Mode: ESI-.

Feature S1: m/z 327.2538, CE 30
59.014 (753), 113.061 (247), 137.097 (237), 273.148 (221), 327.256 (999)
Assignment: Ion formula C19H35O4-; adduct and structure open. Elutes at 14.9 min.

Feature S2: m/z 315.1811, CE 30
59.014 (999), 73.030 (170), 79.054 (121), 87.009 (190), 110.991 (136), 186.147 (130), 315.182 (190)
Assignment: Ion formula C16H27O6-; adduct and structure open. Elutes at 14.9 min.

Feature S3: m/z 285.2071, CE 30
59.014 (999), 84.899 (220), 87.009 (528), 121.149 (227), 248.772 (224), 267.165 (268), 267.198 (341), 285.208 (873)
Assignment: Ion formula C16H29O4-; adduct and structure open. Elutes at 14.9 min.

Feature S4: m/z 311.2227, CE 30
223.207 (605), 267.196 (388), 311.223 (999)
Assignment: Ion formula C18H31O4-; adduct and structure open. Elutes at 14.9 min.

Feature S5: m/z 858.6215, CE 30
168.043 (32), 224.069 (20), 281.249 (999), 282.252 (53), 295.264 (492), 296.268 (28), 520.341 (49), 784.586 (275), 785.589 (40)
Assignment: Level 3: PC 18:1_19:1 | C45H86NO8P | [M+CH3COO]-. Double-bond positions are not determined. Elutes at 14.9 min.

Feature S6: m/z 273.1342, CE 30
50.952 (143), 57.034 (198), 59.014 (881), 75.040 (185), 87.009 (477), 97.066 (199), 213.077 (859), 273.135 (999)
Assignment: Ion formula C13H21O6-; adduct and structure open. Elutes at 14.9 min.

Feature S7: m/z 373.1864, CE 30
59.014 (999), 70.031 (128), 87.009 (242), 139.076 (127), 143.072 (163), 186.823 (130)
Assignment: Ion formula C18H29O8-; adduct and structure open. Elutes at 14.9 min.

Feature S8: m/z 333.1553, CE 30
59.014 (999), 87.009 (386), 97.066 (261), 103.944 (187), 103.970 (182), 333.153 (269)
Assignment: Ion formula probably C15H25O8-. Elutes at 14.9 min.

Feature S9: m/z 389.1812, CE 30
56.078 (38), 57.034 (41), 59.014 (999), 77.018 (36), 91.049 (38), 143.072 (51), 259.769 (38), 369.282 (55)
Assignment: Ion formula C18H29O9-; adduct and structure open. Elutes at 14.9 min.

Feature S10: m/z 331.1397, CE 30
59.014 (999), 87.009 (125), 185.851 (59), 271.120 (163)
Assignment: Ion formula C15H23O8-; adduct and structure open. Elutes at 14.9 min.

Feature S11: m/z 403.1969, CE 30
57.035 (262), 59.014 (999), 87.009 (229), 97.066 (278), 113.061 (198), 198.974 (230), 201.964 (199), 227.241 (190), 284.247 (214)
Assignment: Ion formula C19H31O9-; adduct and structure open. Elutes at 14.9 min.

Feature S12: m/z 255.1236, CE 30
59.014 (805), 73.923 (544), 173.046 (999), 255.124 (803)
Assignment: Ion formula C13H19O5-; adduct and structure open. Elutes at 14.9 min.

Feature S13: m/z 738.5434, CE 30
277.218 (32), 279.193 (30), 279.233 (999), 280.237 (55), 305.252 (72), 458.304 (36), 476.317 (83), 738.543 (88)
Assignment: Ion formula probably C42H77NO7P-. Elutes at 14.9 min.

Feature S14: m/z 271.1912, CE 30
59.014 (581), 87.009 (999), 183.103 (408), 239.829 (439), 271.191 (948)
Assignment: Ion formula C15H27O4-; adduct and structure open. Elutes at 14.9 min.

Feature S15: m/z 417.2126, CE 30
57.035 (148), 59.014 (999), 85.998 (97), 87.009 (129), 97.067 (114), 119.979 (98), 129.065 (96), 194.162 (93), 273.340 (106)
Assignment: Ion formula C20H33O9-; adduct and structure open. Elutes at 14.9 min.

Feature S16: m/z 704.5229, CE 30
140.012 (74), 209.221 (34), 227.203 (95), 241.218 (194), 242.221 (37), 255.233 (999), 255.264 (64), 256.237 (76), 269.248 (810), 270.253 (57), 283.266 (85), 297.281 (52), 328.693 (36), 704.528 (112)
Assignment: Fragments are those of a phosphatidylethanolamine. Mass fits PE 16:0_17:0, C38H76NO8P, as [M-H]-. Elutes at 14.9 min.

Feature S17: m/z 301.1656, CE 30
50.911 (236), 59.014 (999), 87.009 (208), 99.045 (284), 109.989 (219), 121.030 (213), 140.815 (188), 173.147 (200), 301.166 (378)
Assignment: Ion formula C15H25O6-; adduct and structure open. Elutes at 14.9 min.

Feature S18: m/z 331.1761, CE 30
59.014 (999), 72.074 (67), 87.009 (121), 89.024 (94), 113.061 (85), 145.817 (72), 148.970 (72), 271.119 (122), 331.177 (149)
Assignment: Ion formula C16H27O7-; adduct and structure open. Elutes at 14.9 min.

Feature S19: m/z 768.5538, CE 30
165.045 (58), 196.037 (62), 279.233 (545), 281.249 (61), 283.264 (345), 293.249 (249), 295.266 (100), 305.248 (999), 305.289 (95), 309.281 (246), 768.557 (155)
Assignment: Level 3: PE 38:3 | C43H80NO8P | [M-H]-. Elutes at 14.9 min.

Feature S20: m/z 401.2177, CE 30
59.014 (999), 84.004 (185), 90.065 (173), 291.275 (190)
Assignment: Ion formula C20H33O8-; adduct and structure open. Elutes at 14.9 min.

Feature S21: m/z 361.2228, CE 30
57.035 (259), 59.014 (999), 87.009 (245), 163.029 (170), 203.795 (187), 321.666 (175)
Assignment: Ion formula C18H33O7-; adduct and structure open. Elutes at 14.9 min.

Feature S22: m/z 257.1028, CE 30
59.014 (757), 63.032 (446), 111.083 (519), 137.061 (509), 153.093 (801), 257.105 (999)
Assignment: Ion formula C12H17O6-; adduct and structure open. Elutes at 14.9 min.
Structure candidates for C12H18O6 [M-H]-, most likely first: COC(=O)CC(CC=C(C)C)(OC(C)=O)C(=O)O, p=18%; diacetyl octanedioate, CC(=O)OC(=O)CCCCCCC(=O)OC(C)=O, p=4%; 3,5-diacetyloxy-4-methylcyclohexane-1-carboxylic acid, CC(=O)OC1CC(C(=O)O)CC(OC(C)=O)C1C, p=3%; not listed, p=75%

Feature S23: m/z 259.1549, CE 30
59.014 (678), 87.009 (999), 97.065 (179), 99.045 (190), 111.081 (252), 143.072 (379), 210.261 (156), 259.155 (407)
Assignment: Ion formula C13H23O5-; adduct and structure open. Elutes at 14.9 min.

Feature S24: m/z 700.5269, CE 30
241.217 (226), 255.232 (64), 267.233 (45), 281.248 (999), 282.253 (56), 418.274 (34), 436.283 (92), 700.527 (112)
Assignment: Ion C39H75NO7P-, likely [M-H]- of C39H76NO7P; structure open. Likely class: Glycerophospholipids. Elutes at 14.9 min.

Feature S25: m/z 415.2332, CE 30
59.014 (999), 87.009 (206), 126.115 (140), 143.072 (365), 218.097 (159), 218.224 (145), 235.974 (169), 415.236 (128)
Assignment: Ion formula C21H35O8-; adduct and structure open. Elutes at 14.9 min.

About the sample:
Instrument: Thermo Orbitrap ID-X Tribrid
Study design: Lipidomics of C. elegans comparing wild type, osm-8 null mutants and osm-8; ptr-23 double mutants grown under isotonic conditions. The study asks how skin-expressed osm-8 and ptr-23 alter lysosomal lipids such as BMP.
Run type: pooled QC
Method: negative mode lipidomics, C18
This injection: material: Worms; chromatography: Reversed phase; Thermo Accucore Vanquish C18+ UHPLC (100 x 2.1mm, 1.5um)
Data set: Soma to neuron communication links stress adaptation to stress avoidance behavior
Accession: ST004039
